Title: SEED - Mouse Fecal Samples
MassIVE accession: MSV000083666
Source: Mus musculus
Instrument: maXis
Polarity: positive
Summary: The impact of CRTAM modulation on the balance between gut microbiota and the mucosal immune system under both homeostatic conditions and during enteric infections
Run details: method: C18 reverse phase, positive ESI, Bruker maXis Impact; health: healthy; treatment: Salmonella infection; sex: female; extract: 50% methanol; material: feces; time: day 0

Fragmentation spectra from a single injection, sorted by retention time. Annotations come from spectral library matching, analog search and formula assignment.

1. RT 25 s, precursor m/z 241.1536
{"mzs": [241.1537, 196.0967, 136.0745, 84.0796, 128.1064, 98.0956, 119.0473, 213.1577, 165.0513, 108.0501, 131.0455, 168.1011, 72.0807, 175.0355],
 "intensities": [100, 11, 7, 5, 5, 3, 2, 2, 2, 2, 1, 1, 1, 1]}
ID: The ion is C12H21N2O3+. Estimated probability 0.98.
Annotated peaks: 72.0807 C4H10N+; 84.0796 C5H10N+; 98.0956 C6H12N+; 119.0473 C8H7O+; 128.1064 C7H14NO+; 131.0455 C4H7N2O3+; 136.0745 C8H10NO+; 168.1011 C9H14NO2+; 196.0967 C10H14NO3+; 213.1577 C11H21N2O2+; 241.1537 C12H21N2O3+ precursor

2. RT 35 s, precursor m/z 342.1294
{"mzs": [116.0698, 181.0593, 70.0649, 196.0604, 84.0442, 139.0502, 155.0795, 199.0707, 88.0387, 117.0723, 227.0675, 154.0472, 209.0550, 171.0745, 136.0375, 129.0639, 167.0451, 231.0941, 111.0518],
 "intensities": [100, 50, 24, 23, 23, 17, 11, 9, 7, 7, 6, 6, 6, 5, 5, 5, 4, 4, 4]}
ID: C14H20N3O7+; most likely C14H19N3O7 as [M+H]+. No structure assigned. Estimated probability 0.91.
Chance of each structure: O=C(O)CC(NC(=O)C1CCC(=O)N1)C(=O)N1CCCC1C(=O)O as [M+H]+ (in silico) 15%; Glu-Asp-Pro, NC(CCC(=O)O)C(=O)NC(CC(=O)O)C(=O)N1CCCC1C(=O)O as [M+H-H2O]+ 5%; not listed 80%
Annotated peaks: 70.0649 C4H8N+; 84.0442 C4H6NO+; 88.0387 C3H6NO2+; 116.0698 C5H10NO2+; 129.0639 C5H9N2O2+; 136.0375 C7H6NO2+; 139.0502 C6H7N2O2+; 155.0795 C7H11N2O2+; 167.0451 C7H7N2O3+; 171.0745 C7H11N2O3+; 181.0593 C8H9N2O3+; 196.0604 C9H10NO4+; 199.0707 C8H11N2O4+; 209.0550 C9H9N2O4+; 231.0941 C9H15N2O5+

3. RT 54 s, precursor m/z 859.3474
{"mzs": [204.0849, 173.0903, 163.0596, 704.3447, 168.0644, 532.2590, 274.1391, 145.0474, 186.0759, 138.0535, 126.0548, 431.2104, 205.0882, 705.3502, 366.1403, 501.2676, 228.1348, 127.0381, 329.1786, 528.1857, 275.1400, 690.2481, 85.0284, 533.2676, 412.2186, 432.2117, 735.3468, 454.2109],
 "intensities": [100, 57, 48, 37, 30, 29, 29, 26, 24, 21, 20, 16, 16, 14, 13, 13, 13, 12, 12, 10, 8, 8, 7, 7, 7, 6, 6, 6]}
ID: Unassigned.

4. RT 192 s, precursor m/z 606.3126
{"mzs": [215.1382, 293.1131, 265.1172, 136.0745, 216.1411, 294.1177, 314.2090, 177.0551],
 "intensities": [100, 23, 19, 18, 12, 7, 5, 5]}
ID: C29H44N5O9+; most likely C29H43N5O9 as [M+H]+. No structure assigned. Estimated probability 0.95.
Chance of each structure for C29H43N5O9 [M+H]+: CC(C)C(NC(=O)C1CCCN1C(=O)C(NC(=O)C(CCC(=O)O)NC(=O)C(N)Cc1ccc(O)cc1)C(C)C)C(=O)O (in silico) 20%; not listed 80%
Annotated peaks: 136.0745 C8H10NO+; 215.1382 C10H19N2O3+; 265.1172 C13H17N2O4+; 314.2090 C20H28NO2+

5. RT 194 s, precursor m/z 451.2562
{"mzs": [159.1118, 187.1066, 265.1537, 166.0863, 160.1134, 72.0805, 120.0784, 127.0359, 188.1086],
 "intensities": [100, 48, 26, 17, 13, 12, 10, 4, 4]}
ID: C22H35N4O6+; most likely C22H34N4O6 as [M+H]+. No structure assigned. Estimated probability 0.99.
Chance of each structure for C22H34N4O6 [M+H]+: CC(C)C(NC(=O)C(N)CO)C(=O)NC(C(=O)NC(Cc1ccccc1)C(=O)O)C(C)C (in silico) 22%; not listed 78%
Annotated peaks: 72.0805 C4H10N+; 159.1118 C7H15N2O2+; 166.0863 C9H12NO2+; 187.1066 C8H15N2O3+; 265.1537 C14H21N2O3+

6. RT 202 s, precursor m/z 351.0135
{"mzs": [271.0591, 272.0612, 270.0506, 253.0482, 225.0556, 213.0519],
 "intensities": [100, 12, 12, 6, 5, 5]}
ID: C15H11O8S+; most likely C15H10O8S as [M+H]+. No structure assigned. Estimated probability 0.97.
Annotated peaks: 213.0519 C13H9O3+; 253.0482 C15H9O4+; 271.0591 C15H11O5+

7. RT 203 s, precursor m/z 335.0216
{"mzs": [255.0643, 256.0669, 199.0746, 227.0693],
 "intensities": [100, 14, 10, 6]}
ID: C15H11O7S+; most likely C15H10O7S as [M+H]+. No structure assigned. Likely class: Isoflavonoids. Estimated probability 0.98.
Chance of each structure for C15H10O7S [M+H]+: [3-(4-hydroxyphenyl)-4-oxochromen-7-yl] hydrogen sulfate, O=c1c(-c2ccc(O)cc2)coc2cc(OS(=O)(=O)O)ccc12 19%; Daidzein 4'-sulfate, O=c1c(-c2ccc(OS(=O)(=O)O)cc2)coc2cc(O)ccc12 12%; not listed 69%
Annotated peaks: 199.0746 C13H11O2+; 227.0693 C14H11O3+; 255.0643 C15H11O4+

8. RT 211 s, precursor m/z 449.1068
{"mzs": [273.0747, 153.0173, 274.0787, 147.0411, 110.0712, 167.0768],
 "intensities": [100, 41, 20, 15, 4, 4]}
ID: The ion is C21H21O11+. Estimated probability 0.98.
Annotated peaks: 153.0173 C7H5O4+; 273.0747 C15H13O5+

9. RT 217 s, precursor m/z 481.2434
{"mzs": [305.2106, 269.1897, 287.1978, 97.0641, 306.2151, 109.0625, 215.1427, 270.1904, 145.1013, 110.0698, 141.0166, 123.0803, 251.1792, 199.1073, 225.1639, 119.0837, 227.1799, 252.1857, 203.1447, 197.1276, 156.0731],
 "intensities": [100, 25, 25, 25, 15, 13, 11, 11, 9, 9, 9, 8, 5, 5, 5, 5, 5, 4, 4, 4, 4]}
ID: C25H37O9+; most likely C25H36O9 as [M+H]+. No structure assigned. Estimated probability 0.95.
Annotated peaks: 97.0641 C6H9O+; 119.0837 C9H11+; 123.0803 C8H11O+; 141.0166 C6H5O4+; 145.1013 C11H13+; 215.1427 C15H19O+; 225.1639 C17H21+; 227.1799 C17H23+; 251.1792 C19H23+; 269.1897 C19H25O+; 287.1978 C19H27O2+; 305.2106 C19H29O3+

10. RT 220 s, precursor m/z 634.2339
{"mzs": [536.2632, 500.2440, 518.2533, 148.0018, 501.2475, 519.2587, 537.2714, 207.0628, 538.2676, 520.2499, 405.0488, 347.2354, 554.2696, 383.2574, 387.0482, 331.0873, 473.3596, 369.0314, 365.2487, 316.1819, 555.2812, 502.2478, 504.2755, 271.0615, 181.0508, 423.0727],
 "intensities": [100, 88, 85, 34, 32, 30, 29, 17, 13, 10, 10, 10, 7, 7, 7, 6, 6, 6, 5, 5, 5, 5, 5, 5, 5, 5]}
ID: C26H45NNaO11S2+; most likely C26H45NO11S2 as [M+Na]+. No structure assigned. Estimated probability 0.90.
Annotated peaks: 181.0508 C6H13O4S+; 331.0873 C11H23O7S2+; 387.0482 C14H20NaO7S2+; 536.2632 C26H43NNaO7S+; 537.2714 C25H45O10S+; 554.2696 C26H45NNaO8S+

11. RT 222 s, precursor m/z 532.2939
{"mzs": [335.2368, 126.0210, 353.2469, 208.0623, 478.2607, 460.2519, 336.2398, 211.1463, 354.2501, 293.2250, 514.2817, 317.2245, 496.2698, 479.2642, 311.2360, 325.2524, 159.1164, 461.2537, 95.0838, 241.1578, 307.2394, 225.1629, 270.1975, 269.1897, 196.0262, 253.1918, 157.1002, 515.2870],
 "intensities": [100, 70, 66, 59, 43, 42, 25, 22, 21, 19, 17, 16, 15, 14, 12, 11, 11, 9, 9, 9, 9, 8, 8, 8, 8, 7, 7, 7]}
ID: Tentative composition C26H46NO8S+. Estimated probability 0.59.
Annotated peaks: 95.0838 C7H11+; 126.0210 C2H8NO3S+; 157.1002 C12H13+; 159.1164 C12H15+; 196.0262 C5H10NO5S+; 208.0623 C7H14NO4S+; 211.1463 C16H19+; 225.1629 C17H21+; 241.1578 C17H21O+; 253.1918 C19H25+; 307.2394 C23H31+; 311.2360 C19H35OS+; 317.2245 C24H29+; 460.2519 C26H38NO4S+; 478.2607 C26H40NO5S+; 496.2698 C26H42NO6S+; 514.2817 C26H44NO7S+

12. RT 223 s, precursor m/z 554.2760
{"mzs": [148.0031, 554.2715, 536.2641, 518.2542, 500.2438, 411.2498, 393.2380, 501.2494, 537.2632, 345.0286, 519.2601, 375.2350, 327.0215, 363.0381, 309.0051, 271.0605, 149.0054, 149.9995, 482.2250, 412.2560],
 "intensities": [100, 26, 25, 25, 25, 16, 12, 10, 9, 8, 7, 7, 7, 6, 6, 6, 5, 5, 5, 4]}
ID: C26H45NNaO8S+; most likely C26H45NO8S as [M+Na]+. No structure assigned. Estimated probability 0.92.
Chance of each structure for C26H45NO8S [M+Na]+: CC(CCC(=O)NCCS(=O)(=O)O)C1CCC2C3C(O)C(O)C4CC(O)CCC4(C)C3CC(O)C12C (in silico) 8%; CC(CCC(=O)NCCS(=O)(=O)O)C1CCC2C3C(O)CC4C(O)C(O)CCC4(C)C3CC(O)C12C 4%; not listed 88%
Annotated peaks: 536.2641 C26H43NNaO7S+; 554.2715 C26H45NNaO8S+ precursor

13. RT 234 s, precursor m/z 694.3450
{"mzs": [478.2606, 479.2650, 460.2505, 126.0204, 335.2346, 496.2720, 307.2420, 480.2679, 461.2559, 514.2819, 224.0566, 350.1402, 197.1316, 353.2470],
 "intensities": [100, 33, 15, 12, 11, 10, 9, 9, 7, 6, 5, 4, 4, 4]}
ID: No annotation.

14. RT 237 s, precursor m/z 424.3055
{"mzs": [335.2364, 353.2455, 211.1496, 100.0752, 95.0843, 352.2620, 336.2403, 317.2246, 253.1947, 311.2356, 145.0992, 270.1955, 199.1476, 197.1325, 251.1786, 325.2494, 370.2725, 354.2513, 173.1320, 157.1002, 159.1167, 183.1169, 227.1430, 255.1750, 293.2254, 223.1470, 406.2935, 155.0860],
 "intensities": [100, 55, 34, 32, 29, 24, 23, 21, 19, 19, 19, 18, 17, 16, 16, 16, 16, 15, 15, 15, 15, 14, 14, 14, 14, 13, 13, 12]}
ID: The ion is C24H42NO5+. Likely class: Steroids and steroid derivatives. Estimated probability 0.99.
Chance of each structure: 7-Ketodeoxycholic acid, CC(CCC(=O)O)C1CCC2C3C(=O)CC4CC(O)CCC4(C)C3CC(O)C12C as [M+NH4]+ 7%; CC(CCC(N)=O)C1CCC2C3C(O)C(O)C4CC(O)CCC4(C)C3CC(O)C12C as [M+H]+ (in silico) 6%; CC(CCC(=O)O)C1CCC2C3C(CC(O)C12C)C1(C)CCC(O)CC1CC3(N)O as [M+H]+ 4%; not listed 83%
Annotated peaks: 95.0843 C7H11+; 100.0752 C5H10NO+; 145.0992 C11H13+; 157.1002 C12H13+; 159.1167 C12H15+; 173.1320 C13H17+; 183.1169 C14H15+; 197.1325 C15H17+; 199.1476 C15H19+; 223.1470 C17H19+; 227.1430 C16H19O+; 293.2254 C22H29+; 311.2356 C22H31O+; 325.2494 C23H33O+; 335.2364 C24H31O+; 352.2620 C24H34NO+; 353.2455 C24H33O2+; 370.2725 C24H36NO2+; 406.2935 C24H40NO4+

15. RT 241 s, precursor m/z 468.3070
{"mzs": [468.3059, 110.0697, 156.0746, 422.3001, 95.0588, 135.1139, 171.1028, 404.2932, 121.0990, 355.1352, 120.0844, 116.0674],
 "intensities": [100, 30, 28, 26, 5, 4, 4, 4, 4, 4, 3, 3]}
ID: The ion is C24H42N3O6+. Estimated probability 0.97.
Chance of each structure for C24H41N3O6 [M+H]+: O=C(O)CCCCCCCCCCCCCCCC(O)C(=O)NC(Cc1cnc[nH]1)C(=O)O (in silico) 10%; CCCCCCCCC1OOC(CCCCCCCC(=O)NC(Cc2cnc[nH]2)C(=O)O)O1 (in silico) 5%; not listed 85%
Annotated peaks: 95.0588 C5H7N2+; 110.0697 C5H8N3+; 121.0990 C9H13+; 156.0746 C6H10N3O2+; 422.3001 C23H40N3O4+; 468.3059 C24H42N3O6+ precursor

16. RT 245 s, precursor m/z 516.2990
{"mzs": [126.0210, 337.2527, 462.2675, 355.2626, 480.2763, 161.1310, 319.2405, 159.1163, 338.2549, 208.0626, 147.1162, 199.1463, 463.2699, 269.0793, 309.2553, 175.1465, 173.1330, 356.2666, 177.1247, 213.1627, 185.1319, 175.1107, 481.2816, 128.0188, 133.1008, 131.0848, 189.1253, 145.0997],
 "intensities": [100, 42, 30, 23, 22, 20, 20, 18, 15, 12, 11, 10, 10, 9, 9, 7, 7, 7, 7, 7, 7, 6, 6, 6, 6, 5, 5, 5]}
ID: C26H45NO7S, seen as [M+H]+. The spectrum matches taurohyocholic acid, CC(CCC(=O)NCCS(=O)(=O)O)C1CCC2C3C(O)C(O)C4CC(O)CCC4(C)C3CCC12C (MSI level 2).
Annotated peaks: 126.0210 C2H8NO3S+; 133.1008 C10H13+; 145.0997 C11H13+; 147.1162 C11H15+; 159.1163 C12H15+; 161.1310 C12H17+; 175.1107 C12H15O+; 175.1465 C13H19+; 177.1247 C12H17O+; 185.1319 C14H17+; 189.1253 C13H17O+; 199.1463 C15H19+; 208.0626 C7H14NO4S+ (piece *C(C)CCC(=O)NCCS(=O)(=O)O); 213.1627 C16H21+; 309.2553 C23H33+; 462.2675 C26H40NO4S+; 480.2763 C26H42NO5S+

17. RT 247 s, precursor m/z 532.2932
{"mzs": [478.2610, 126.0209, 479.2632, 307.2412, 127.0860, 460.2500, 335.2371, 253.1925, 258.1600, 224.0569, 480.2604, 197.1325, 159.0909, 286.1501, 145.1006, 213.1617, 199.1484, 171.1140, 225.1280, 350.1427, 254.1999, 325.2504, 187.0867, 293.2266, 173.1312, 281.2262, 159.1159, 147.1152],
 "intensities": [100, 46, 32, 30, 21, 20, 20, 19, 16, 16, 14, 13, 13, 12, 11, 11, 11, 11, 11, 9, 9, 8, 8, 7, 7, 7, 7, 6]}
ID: C26H46NO8S+; most likely C26H45NO8S as [M+H]+. No structure assigned. Estimated probability 0.91.
Chance of each structure for C26H45NO8S [M+H]+: CC(CC(O)C(=O)NCCS(=O)(=O)O)C1CCC2C3C(O)CC4CC(O)CCC4(C)C3CC(O)C12C 45%; CC(CC(O)C(=O)NCCS(=O)(=O)O)C1CC(O)C2C3C(O)CC4CC(O)CCC4(C)C3CCC12C 7%; not listed 48%
Annotated peaks: 126.0209 C2H8NO3S+; 145.1006 C11H13+; 147.1152 C11H15+; 159.1159 C12H15+; 173.1312 C13H17+; 197.1325 C15H17+; 213.1617 C16H21+; 224.0569 C7H14NO5S+; 225.1280 C13H21OS+; 253.1925 C19H25+; 286.1501 C10H24NO8+; 293.2266 C19H33S+; 325.2504 C23H33O+; 460.2500 C26H38NO4S+; 478.2610 C26H40NO5S+; 480.2604 C22H42NO8S+

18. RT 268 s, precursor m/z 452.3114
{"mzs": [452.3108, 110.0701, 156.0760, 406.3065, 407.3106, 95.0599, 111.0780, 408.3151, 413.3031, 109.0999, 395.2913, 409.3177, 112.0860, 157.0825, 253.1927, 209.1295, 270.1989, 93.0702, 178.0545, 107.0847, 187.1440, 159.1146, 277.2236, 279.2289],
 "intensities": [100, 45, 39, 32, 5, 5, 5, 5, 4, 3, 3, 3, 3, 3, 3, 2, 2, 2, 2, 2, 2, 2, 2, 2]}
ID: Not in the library, but it fragments like *NC(Cc1ncc[nH]1)C(=O)O with * = one 18:2 acyl chain offset by +34.0055 = +H2O2. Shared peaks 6, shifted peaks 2. Formula C24H41N3O5, [M+H]+. Treat the relationship as a lead only.
Annotated peaks: 95.0599 C5H7N2+; 110.0701 C5H8N3+; 112.0860 C5H10N3+; 156.0760 C6H10N3O2+; 406.3065 C23H40N3O3+; 452.3108 C24H42N3O5+ precursor

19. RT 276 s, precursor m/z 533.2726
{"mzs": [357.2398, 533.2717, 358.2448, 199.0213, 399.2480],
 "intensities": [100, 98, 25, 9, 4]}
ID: Level 3: related to the [M+Na]+ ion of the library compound, CC(CCC(=O)O)C1CCC2C3CCC4CC(OC5OC(C(=O)O)C(O)C(O)C5O)CCC4(C)C3CC(O)C12C, with -C3H6O (-58.0419 Da). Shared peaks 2, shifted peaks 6. Ion C27H42NaO9+, neutral C27H42O9.

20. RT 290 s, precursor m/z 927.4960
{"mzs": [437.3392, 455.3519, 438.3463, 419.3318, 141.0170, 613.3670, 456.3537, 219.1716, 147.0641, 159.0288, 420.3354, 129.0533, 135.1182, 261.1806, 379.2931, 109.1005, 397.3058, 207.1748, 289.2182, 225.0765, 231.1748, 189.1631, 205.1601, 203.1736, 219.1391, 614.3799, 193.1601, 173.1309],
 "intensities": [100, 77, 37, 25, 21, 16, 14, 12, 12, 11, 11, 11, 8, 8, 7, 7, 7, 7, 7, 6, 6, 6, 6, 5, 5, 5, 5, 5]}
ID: C47H75O18+; most likely C47H74O18 as [M+H]+. No structure assigned. Likely class: Prenol lipids. Estimated probability 0.94.
Annotated peaks: 109.1005 C8H13+; 129.0533 C6H9O3+; 141.0170 C6H5O4+; 147.0641 C6H11O4+; 159.0288 C6H7O5+; 173.1309 C13H17+; 189.1631 C14H21+; 219.1716 C15H23O+; 231.1748 C16H23O+; 397.3058 C27H41O2+; 419.3318 C23H47O6+; 437.3392 C30H45O2+; 455.3519 C30H47O3+; 613.3670 C36H53O8+

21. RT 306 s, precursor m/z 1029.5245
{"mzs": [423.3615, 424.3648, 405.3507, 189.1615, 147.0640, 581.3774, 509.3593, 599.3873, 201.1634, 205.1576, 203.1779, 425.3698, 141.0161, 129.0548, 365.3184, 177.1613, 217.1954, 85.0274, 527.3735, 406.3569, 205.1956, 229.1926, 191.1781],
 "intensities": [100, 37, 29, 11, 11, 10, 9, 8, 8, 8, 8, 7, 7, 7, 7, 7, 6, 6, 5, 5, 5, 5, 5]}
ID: [M+H]+ of C51H80O21: Pisumsaponin I, CC1OC(OC2C(OC3C(OC4CCC5(C)C(CCC6(C)C5CC=C5C7CC(C)(C)CC(OC(=O)CC(=O)O)C7(C)CCC56C)C4(C)CO)OC(C(=O)O)C(O)C3O)OC(CO)C(O)C2O)C(O)C(O)C1O, or an isomer much like it. Estimated probability 0.91.
Chance of each structure for C51H80O21 [M+H]+: 3-(4'O-Malonyl)Rha(1-2)Gal(1-2)GluA-Soyasaponenol B( NMR), CC1OC(OC2C(OC3C(OC4CCC5(C)C(CCC6(C)C5CC=C5C7CC(C)(C)CC(O)C7(C)CCC56C)C4(C)CO)OC(C(=O)O)C(O)C3O)OC(CO)C(O)C2O)C(O)C(O)C1OC(=O)CC(=O)O 30%; Pisumsaponin I, CC1OC(OC2C(OC3C(OC4CCC5(C)C(CCC6(C)C5CC=C5C7CC(C)(C)CC(OC(=O)CC(=O)O)C7(C)CCC56C)C4(C)CO)OC(C(=O)O)C(O)C3O)OC(CO)C(O)C2O)C(O)C(O)C1O 15%; not listed 55%
Annotated peaks: 85.0274 C4H5O2+; 129.0548 C6H9O3+; 141.0161 C6H5O4+; 147.0640 C6H11O4+; 177.1613 C13H21+; 189.1615 C14H21+; 191.1781 C14H23+; 201.1634 C15H21+; 203.1779 C15H23+; 205.1576 C14H21O+; 217.1954 C16H25+; 229.1926 C17H25+; 365.3184 C27H41+; 405.3507 C30H45+; 423.3615 C30H47O+; 509.3593 C33H49O4+; 581.3774 C36H53O6+; 599.3873 C36H55O7+

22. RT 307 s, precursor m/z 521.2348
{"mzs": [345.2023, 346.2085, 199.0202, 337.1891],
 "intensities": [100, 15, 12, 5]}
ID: C25H38NaO10+; most likely C25H38O10 as [M+Na]+. No structure assigned. Estimated probability 0.98.
Annotated peaks: 199.0202 C6H8NaO6+; 345.2023 C19H30NaO4+

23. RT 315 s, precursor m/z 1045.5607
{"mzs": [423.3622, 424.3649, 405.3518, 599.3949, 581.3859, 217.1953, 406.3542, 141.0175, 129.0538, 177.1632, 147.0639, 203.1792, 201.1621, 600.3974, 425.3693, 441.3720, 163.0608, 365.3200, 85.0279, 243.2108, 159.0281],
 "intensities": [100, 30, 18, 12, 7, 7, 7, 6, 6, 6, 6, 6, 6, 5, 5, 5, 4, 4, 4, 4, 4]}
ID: C52H85O21+; most likely C52H84O21 as [M+H]+. No structure assigned. Estimated probability 0.95.
Chance of each structure for C52H84O21 [M+H]+: CC1OC(OC2C(OC3C(OC4CCC5(C)C(CCC6(C)C5CC=C5C7CC(C)(C)CC(OC8OCC(O)C(O)C8O)C7(C)CCC56C)C4(C)CO)OC(C(=O)O)C(O)C3O)OCC(O)C2O)C(O)C(O)C1O 18%; not listed 82%
Annotated peaks: 85.0279 C4H5O2+; 129.0538 C6H9O3+; 141.0175 C6H5O4+; 147.0639 C6H11O4+; 159.0281 C6H7O5+; 177.1632 C13H21+; 201.1621 C15H21+; 203.1792 C15H23+; 217.1953 C16H25+; 243.2108 C18H27+; 365.3200 C27H41+; 423.3622 C30H47O+; 441.3720 C30H49O2+; 581.3859 C29H57O11+

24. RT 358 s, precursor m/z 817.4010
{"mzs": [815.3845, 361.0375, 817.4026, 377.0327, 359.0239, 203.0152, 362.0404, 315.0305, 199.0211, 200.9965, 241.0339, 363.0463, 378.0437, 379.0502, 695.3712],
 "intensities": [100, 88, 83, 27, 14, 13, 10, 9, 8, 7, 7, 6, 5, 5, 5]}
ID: Unknown.

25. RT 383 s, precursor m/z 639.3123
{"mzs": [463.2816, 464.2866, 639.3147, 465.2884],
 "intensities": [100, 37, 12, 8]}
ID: C34H48NaO10+; most likely C34H48O10 as [M+Na]+. No structure assigned. Estimated probability 0.99.
